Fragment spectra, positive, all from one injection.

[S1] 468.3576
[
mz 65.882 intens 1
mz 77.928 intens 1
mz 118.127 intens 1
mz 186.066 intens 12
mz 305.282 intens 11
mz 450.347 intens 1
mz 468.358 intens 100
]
Not annotated. Elutes at 8.6 min.

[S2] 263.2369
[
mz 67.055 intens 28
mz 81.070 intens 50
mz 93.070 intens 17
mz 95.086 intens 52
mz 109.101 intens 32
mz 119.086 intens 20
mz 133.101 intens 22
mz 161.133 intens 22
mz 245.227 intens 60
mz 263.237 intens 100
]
The ion is C18H31O+. Likely class: Fatty Acyls. Elutes at 8.7 min.
Peak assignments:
- 263.237 C18H31O+ (precursor)
- 245.227 C18H29+
- 161.133 C12H17+
- 133.101 C10H13+
- 119.086 C9H11+
- 109.101 C8H13+
- 95.086 C7H11+
- 93.070 C7H9+
- 81.070 C6H9+
- 67.055 C5H7+

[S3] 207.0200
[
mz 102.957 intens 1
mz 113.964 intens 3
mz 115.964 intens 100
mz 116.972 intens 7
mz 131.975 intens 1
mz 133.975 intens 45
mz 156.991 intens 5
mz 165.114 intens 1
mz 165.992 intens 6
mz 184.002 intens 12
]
Not annotated. Elutes at 8.4 min.

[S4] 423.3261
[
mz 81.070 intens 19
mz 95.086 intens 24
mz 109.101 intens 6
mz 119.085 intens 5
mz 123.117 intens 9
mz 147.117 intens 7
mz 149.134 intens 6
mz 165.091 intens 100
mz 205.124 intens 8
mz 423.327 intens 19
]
The ion is C29H43O2+. Likely class: Prenol lipids. Elutes at 8.8 min.
Peak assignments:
- 423.327 C29H43O2+ (precursor)
- 165.091 C10H13O2+
- 147.117 C11H15+
- 123.117 C9H15+
- 119.085 C9H11+
- 109.101 C8H13+
- 95.086 C7H11+
- 81.070 C6H9+
Structure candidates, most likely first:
- CC(C)=CCCC(C)=CC=CC(C)=CCCC1(C)CCc2c(C)c(O)c(C)c(C)c2O1 as [M+H]+, p=0.22
- Vatiquinone, CC(C)=CCCC(C)=CCCC(C)=CCCC(C)(O)CCC1=C(C)C(=O)C(C)=C(C)C1=O as [M+H-H2O]+, p=0.21
- not listed, p=0.57

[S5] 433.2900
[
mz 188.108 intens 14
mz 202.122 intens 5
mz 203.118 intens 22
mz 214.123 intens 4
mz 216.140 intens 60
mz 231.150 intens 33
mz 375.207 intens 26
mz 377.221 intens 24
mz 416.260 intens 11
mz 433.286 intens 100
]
No annotation. Elutes at 8.5 min.

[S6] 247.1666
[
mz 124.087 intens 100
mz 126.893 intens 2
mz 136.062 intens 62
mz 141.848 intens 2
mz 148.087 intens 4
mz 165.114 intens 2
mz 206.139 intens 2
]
The ion is C12H19N6+. Another ion of the same compound would help confirm this. Elutes at 11.8 min.
Peak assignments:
- 136.062 C5H6N5+
- 124.087 C6H10N3+

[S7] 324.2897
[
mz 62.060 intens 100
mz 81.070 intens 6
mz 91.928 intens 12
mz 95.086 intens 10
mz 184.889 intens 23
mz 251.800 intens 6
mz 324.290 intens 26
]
Fragments are those of a N-acylethanolamine. Mass fits NAE 18:2, C20H37NO2, as [M+H]+. The chain is known only by its carbons and double bonds. Elutes at 8.4 min.
Peak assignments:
- 324.290 C20H38NO2+ (precursor)
- 95.086 C7H11+
- 81.070 C6H9+
- 62.060 C2H8NO+

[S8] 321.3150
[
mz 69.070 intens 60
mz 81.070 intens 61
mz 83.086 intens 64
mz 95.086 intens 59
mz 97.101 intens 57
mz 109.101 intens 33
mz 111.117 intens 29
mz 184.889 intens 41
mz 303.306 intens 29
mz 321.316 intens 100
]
The ion is C22H41O+. Likely class: Fatty Acyls. Elutes at 8.9 min.
Peak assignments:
- 321.316 C22H41O+ (precursor)
- 303.306 C22H39+
- 111.117 C8H15+
- 109.101 C8H13+
- 97.101 C7H13+
- 95.086 C7H11+
- 83.086 C6H11+
- 81.070 C6H9+
- 69.070 C5H9+

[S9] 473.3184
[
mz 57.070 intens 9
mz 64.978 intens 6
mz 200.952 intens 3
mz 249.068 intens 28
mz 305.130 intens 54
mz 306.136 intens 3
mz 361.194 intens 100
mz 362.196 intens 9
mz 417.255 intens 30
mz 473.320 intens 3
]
C29H46O3P+; most likely C29H45O3P as [M+H]+. No structure assigned. Likely class: Benzene and substituted derivatives. Elutes at 8.9 min.
Peak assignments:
- 473.320 C29H46O3P+ (precursor)
- 417.255 C25H38O3P+
- 361.194 C21H30O3P+
- 305.130 C17H22O3P+
- 249.068 C13H14O3P+
- 57.070 C4H9+
Structure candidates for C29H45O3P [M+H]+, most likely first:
- CC(C)(C)c1ccc(OP(C)(=O)Oc2ccc(C(C)(C)C)cc2C(C)(C)C)c(C(C)(C)C)c1, p=0.25
- bis(2,4-ditert-butylphenyl) methyl phosphite, COP(Oc1ccc(C(C)(C)C)cc1C(C)(C)C)Oc1ccc(C(C)(C)C)cc1C(C)(C)C, p=0.14
- Cc1cc(C(C)(C)C)c(OP(O)Oc2ccc(C(C)(C)C)cc2C(C)(C)C)c(C(C)(C)C)c1, p=0.11
- not listed, p=0.50

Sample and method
Sample origin: Mus musculus
Acquired on: Q Exactive
Study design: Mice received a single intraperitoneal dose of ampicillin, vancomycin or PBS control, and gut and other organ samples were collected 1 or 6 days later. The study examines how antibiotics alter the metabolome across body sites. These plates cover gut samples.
Run details: method: reverse phase C18, positive ESI, Q Exactive; extract: methanol-water (1:1); material: colon
Title: ABX 3D Mouse Plates 1-16
Keywords: 3DMouse
